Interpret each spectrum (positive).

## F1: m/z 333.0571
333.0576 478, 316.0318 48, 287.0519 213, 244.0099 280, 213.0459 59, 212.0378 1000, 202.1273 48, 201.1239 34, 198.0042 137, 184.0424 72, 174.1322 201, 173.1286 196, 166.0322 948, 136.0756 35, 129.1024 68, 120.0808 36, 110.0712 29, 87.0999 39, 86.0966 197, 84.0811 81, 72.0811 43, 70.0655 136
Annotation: C12H17N2O5S2+; most likely C12H16N2O5S2 as [M+H]+. No structure assigned. (p = 0.94). Retention 4.4 min.
Peak formulas, by exact mass: 70.0655 C4H8N+; 72.0811 C4H10N+; 84.0811 C5H10N+; 86.0966 C5H12N+; 129.1024 C6H13N2O+; 166.0322 C8H8NOS+; 184.0424 C8H10NO2S+; 198.0042 C8H8NOS2+; 212.0378 C9H10NO3S+; 244.0099 C9H10NO3S2+ (C3H7NO2 lost); 287.0519 C11H15N2O3S2+ (CH2O2 lost); 316.0318 C12H14NO5S2+ (NH3 lost); 333.0576 C12H17N2O5S2+ (precursor)

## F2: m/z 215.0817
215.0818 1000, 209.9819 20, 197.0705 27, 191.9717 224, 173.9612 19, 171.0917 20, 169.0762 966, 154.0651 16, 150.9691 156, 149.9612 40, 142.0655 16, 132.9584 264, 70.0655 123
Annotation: C12H11N2O2+; most likely C12H10N2O2 as [M+H]+. No structure assigned. (p = 0.94). Retention 4.5 min.
Chance of each structure for C12H10N2O2 [M+H]+: 0.46 4,9-dihydro-3H-pyrido[3,4-b]indole-3-carboxylic acid, O=C(O)C1Cc2c([nH]c3ccccc23)C=N1; 0.04 2,3-dihydro-1H-perimidine-2-carboxylic acid, O=C(O)C1Nc2cccc3cccc(c23)N1; 0.50 something else
Peak formulas, by exact mass: 169.0762 C11H9N2+ (CH2O2 lost); 215.0818 C12H11N2O2+ (precursor)

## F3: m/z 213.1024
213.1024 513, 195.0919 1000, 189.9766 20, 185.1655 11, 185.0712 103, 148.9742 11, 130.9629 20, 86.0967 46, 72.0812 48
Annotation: C13H13N2O+; most likely C13H12N2O as [M+H]+. No structure assigned. (p = 0.98). Retention 5.0 min.
Chance of each structure for C13H12N2O [M+H]+: 0.17 Cordysinin C, CC(O)c1nccc2c1[nH]c1ccccc12; 0.05 2-(9H-beta-Carbolin-1-yl)ethanol, OCCc1nccc2c1[nH]c1ccccc12; 0.03 1-(9H-pyrido[3,4-b]indol-3-yl)ethanol, CC(O)c1cc2c(cn1)[nH]c1ccccc12; 0.75 something else
Peak formulas, by exact mass: 185.0712 C11H9N2O+ (C2H4 lost); 195.0919 C13H11N2+ (H2O lost); 213.1024 C13H13N2O+ (precursor)

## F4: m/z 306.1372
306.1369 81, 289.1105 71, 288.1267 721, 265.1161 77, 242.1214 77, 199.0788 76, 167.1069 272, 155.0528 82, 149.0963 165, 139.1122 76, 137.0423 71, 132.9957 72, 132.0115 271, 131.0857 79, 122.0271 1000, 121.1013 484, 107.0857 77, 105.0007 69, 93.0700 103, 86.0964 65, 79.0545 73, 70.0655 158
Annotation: C13H24NO5S+; most likely C13H23NO5S as [M+H]+. No structure assigned. Class: Carboxylic acids and derivatives. (p = 0.96). Retention 5.1 min.
Chance of each structure for C13H23NO5S [M+H]+: 0.10 NC(CSC(CC=O)CCCCCCC(=O)O)C(=O)O (in silico); 0.03 O=C(O)CCCCCCCCC(=O)NC(CS)C(=O)O (in silico); 0.87 something else
Peak formulas, by exact mass: 70.0655 C4H8N+; 79.0545 C6H7+; 86.0964 C5H12N+; 93.0700 C7H9+; 105.0007 C3H5O2S+; 107.0857 C8H11+; 121.1013 C9H13+; 122.0271 C3H8NO2S+; 131.0857 C10H11+; 132.0115 C4H6NO2S+; 132.9957 C4H5O3S+; 137.0423 C8H9S+; 139.1122 C9H15O+; 149.0963 C10H13O+; 155.0528 C8H11OS+; 167.1069 C10H15O2+; 199.0788 C10H15O2S+; 242.1214 C12H20NO2S+ (CH2O2 + H2O lost); 288.1267 C13H22NO4S+ (H2O lost); 289.1105 C13H21O5S+ (NH3 lost); 306.1369 C13H24NO5S+ (precursor)

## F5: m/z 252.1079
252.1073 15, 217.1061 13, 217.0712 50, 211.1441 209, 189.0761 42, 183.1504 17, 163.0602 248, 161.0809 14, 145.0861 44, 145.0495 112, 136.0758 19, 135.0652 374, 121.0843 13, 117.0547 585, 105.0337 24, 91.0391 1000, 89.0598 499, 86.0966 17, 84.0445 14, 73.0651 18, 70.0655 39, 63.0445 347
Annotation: Ion formula C9H18NO7+; adduct and structure open. Class: Carboxylic acids and derivatives. (p = 1.00). Retention 5.2 min.
Peak formulas, by exact mass: 63.0445 C2H7O2+; 89.0598 C4H9O2+; 91.0391 C3H7O3+; 117.0547 C5H9O3+; 135.0652 C5H11O4+; 145.0495 C6H9O4+; 145.0861 C7H13O3+; 163.0602 C6H11O5+ (C3H7NO2 lost); 189.0761 C8H13O5+ (CH5NO2 lost); 217.0712 C9H13O6+ (H2O + NH3 lost); 252.1073 C9H18NO7+ (precursor)

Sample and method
Source given for the study: 818|Bacteroides thetaiotaomicron
Instrument: Q Exactive
Sample metadata: medium: PSB; treatment: Pickles extract; time: 72 h; extract: C18 SPE, methanol-water (1:1); method: C18 reverse phase, positive mode, Q Exactive
Title: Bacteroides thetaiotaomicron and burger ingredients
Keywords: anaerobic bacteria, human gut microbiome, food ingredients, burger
